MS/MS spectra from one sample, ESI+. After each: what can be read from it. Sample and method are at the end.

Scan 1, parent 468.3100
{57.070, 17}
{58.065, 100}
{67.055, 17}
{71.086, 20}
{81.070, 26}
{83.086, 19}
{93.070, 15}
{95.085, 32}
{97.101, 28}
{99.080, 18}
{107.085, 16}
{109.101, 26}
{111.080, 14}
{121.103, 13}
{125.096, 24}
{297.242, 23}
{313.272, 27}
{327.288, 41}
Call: Level 3: LPE 17:0 | C22H46NO7P | [M+H]+. Retention 309 s.
Peak assignments: 327.288 C20H39O3+ (C2H8NO4P lost); 313.272 C19H37O3+ (C3H10NO4P lost); 297.242 C18H33O3+ (C4H14NO4P lost); 125.096 C8H13O+; 121.103 C9H13+; 111.080 C7H11O+; 109.101 C8H13+; 107.085 C8H11+; 99.080 C6H11O+; 97.101 C7H13+; 95.085 C7H11+; 93.070 C7H9+; 83.086 C6H11+; 81.070 C6H9+; 71.086 C5H11+; 67.055 C5H7+; 58.065 C3H8N+; 57.070 C4H9+

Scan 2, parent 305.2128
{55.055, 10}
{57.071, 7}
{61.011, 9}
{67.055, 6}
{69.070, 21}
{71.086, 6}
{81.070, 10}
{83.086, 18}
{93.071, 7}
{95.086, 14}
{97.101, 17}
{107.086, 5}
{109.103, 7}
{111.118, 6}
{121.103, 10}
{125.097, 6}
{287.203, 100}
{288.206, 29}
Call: Ion C16H33O3S+, likely [M+H]+ of C16H32O3S; structure open. Retention 278 s.
Peak assignments: 287.203 C16H31O2S+ (H2O lost); 125.097 C8H13O+ (C8H20O2S lost); 111.118 C8H15+ (C8H18O3S lost); 107.086 C8H11+ (C8H22O3S lost); 97.101 C7H13+; 95.086 C7H11+; 93.071 C7H9+; 83.086 C6H11+; 81.070 C6H9+; 71.086 C5H11+; 69.070 C5H9+; 67.055 C5H7+; 61.011 C2H5S+; 57.071 C4H9+; 55.055 C4H7+

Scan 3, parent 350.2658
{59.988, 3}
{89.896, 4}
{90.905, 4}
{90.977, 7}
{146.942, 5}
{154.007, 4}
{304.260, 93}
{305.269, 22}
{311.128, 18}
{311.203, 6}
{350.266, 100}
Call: Composition C19H37NNaO3+; not identified further. This ion alone may not settle the call. Retention 439 s.
Peak assignments: 350.266 C19H37NNaO3+ (precursor); 304.260 C18H35NNaO+ (CH2O2 lost)

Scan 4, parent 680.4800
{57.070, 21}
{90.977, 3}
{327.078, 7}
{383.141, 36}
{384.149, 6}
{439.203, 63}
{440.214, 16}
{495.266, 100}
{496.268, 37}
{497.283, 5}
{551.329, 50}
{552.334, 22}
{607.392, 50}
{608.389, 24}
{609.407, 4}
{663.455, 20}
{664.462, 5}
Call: Composition C42H67NO4P+; not identified further. Likely class: Organic phosphoric acids and derivatives. Retention 434 s.
Peak assignments: 663.455 C42H64O4P+ (NH3 lost); 608.389 C37H55NO4P+ (C5H12 lost); 607.392 C38H56O4P+ (C4H11N lost); 551.329 C34H48O4P+ (C8H19N lost); 497.283 C30H42O4P+ (C12H25N lost); 495.266 C30H40O4P+ (C12H27N lost); 439.203 C26H32O4P+; 383.141 C22H24O4P+; 57.070 C4H9+

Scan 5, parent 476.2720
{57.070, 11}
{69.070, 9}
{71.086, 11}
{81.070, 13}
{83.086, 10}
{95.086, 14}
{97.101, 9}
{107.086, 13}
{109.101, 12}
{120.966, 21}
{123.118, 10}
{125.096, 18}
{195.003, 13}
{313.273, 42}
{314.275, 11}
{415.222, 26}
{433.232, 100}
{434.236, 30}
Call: Level 3: C21H44NO7P | [M+Na]+ | LPE 16:0 or isomer. Belongs to lysophosphatidylethanolamine. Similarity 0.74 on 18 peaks. Retention 307 s.
Peak assignments: 433.232 C19H39NaO7P+ (C2H5N lost); 415.222 C19H37NaO6P+ (C2H7NO lost); 313.273 C19H37O3+ (C2H7NNaO4P lost); 195.003 C3H9NaO6P+; 125.096 C8H13O+; 123.118 C9H15+; 109.101 C8H13+; 97.101 C7H13+; 95.086 C7H11+; 83.086 C6H11+; 81.070 C6H9+; 71.086 C5H11+; 69.070 C5H9+; 57.070 C4H9+

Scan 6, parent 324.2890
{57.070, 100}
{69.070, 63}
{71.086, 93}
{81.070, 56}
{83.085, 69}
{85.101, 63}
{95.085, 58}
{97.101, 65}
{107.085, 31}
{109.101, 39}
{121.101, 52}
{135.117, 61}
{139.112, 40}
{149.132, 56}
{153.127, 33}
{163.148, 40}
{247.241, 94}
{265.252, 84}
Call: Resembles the [M+H]+ spectrum of FA 18:1 amide (m/z 282.2791); the precursor differs by +C2H2O. (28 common, 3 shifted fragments) Likely C20H37NO2, observed as [M+H]+. Suggests an acetyl group added. Treat the relationship as a lead only. Retention 322 s.
Peak assignments: 265.252 C18H33O+ (C2H5NO lost); 247.241 C18H31+ (C2H7NO2 lost); 163.148 C12H19+ (C8H19NO2 lost); 153.127 C10H17O+ (C10H21NO lost); 149.132 C11H17+ (C9H21NO2 lost); 139.112 C9H15O+ (C11H23NO lost); 135.117 C10H15+ (C10H23NO2 lost); 121.101 C9H13+; 109.101 C8H13+; 107.085 C8H11+; 97.101 C7H13+; 95.085 C7H11+; 85.101 C6H13+; 83.085 C6H11+; 81.070 C6H9+; 71.086 C5H11+; 69.070 C5H9+; 57.070 C4H9+

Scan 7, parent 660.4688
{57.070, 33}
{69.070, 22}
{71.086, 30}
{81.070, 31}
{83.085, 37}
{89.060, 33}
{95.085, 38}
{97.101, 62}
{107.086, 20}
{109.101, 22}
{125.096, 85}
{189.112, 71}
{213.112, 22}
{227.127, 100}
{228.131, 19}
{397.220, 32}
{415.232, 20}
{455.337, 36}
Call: Ion C35H66NO10+, likely [M+NH4]+ of C35H62O10; structure open. Retention 340 s.
Peak assignments: 455.337 C26H47O6+; 415.232 C21H35O8+; 227.127 C12H19O4+; 213.112 C11H17O4+; 189.112 C9H17O4+; 125.096 C8H13O+; 109.101 C8H13+; 107.086 C8H11+; 97.101 C7H13+; 95.085 C7H11+; 83.085 C6H11+; 81.070 C6H9+; 71.086 C5H11+; 69.070 C5H9+; 57.070 C4H9+

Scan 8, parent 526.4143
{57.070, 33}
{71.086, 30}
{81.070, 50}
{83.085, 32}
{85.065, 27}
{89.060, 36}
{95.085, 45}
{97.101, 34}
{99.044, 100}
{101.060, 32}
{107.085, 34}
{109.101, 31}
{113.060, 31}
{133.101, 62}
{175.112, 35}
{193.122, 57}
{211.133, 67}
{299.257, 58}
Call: Composition C30H56NO6+; not identified further. Retention 338 s.
Peak assignments: 299.257 C18H35O3+; 211.133 C12H19O3+; 193.122 C12H17O2+; 175.112 C12H15O+; 133.101 C10H13+; 113.060 C6H9O2+; 109.101 C8H13+; 107.085 C8H11+; 101.060 C5H9O2+; 99.044 C5H7O2+; 97.101 C7H13+; 95.085 C7H11+; 85.065 C5H9O+; 83.085 C6H11+; 81.070 C6H9+; 71.086 C5H11+; 57.070 C4H9+

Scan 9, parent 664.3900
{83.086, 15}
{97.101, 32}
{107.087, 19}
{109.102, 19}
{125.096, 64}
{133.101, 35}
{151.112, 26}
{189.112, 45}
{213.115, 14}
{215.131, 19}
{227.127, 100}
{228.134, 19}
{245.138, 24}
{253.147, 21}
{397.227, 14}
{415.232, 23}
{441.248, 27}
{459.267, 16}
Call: Composition C32H58NO13+; not identified further. Retention 280 s.
Peak assignments: 441.248 C23H37O8+; 415.232 C21H35O8+; 245.138 C12H21O5+; 227.127 C12H19O4+; 189.112 C9H17O4+; 151.112 C10H15O+; 133.101 C10H13+; 125.096 C8H13O+; 109.102 C8H13+; 107.087 C8H11+; 97.101 C7H13+; 83.086 C6H11+

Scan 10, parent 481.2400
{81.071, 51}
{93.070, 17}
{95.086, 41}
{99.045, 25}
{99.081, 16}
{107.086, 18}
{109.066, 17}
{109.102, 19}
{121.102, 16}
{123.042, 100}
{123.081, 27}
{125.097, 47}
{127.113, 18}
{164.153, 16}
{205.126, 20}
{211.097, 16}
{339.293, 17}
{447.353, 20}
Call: Composition C23H38NaO9+; not identified further. This ion alone may not settle the call. Retention 259 s.
Peak assignments: 211.097 C11H15O4+; 127.113 C8H15O+; 125.097 C8H13O+; 123.081 C8H11O+; 123.042 C5H8NaO2+; 121.102 C9H13+; 109.102 C8H13+; 109.066 C7H9O+; 107.086 C8H11+; 99.081 C6H11O+; 99.045 C5H7O2+; 95.086 C7H11+; 93.070 C7H9+; 81.071 C6H9+

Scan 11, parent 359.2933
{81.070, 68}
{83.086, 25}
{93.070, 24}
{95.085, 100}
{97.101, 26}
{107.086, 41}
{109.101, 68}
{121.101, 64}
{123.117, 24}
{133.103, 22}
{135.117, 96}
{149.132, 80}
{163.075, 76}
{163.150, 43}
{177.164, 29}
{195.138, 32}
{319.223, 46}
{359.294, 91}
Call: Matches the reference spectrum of Lithocholic acid. Formula C24H40O3, ion [M+H-H2O]+, structure CC(CCC(=O)O)C1CCC2C3CCC4CC(O)CCC4(C)C3CCC12C. Retention 319 s.
Peak assignments: 359.294 C24H39O2+ (precursor); 195.138 C12H19O2+ (C12H20 lost); 177.164 C13H21+ (C11H18O2 lost); 149.132 C11H17+; 135.117 C10H15+; 123.117 C9H15+; 121.101 C9H13+; 109.101 C8H13+; 107.086 C8H11+; 97.101 C7H13+; 95.085 C7H11+; 93.070 C7H9+; 83.086 C6H11+; 81.070 C6H9+

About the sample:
Species: Homo sapiens
MS platform: Q Exactive
Study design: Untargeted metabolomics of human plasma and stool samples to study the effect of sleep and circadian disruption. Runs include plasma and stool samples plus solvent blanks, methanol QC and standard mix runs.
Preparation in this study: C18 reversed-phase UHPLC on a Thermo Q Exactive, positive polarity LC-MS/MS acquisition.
Sample metadata: material: feces; method: C18 RP-UHPLC, positive mode, Q Exactive
Data set: ONR HumanStudy
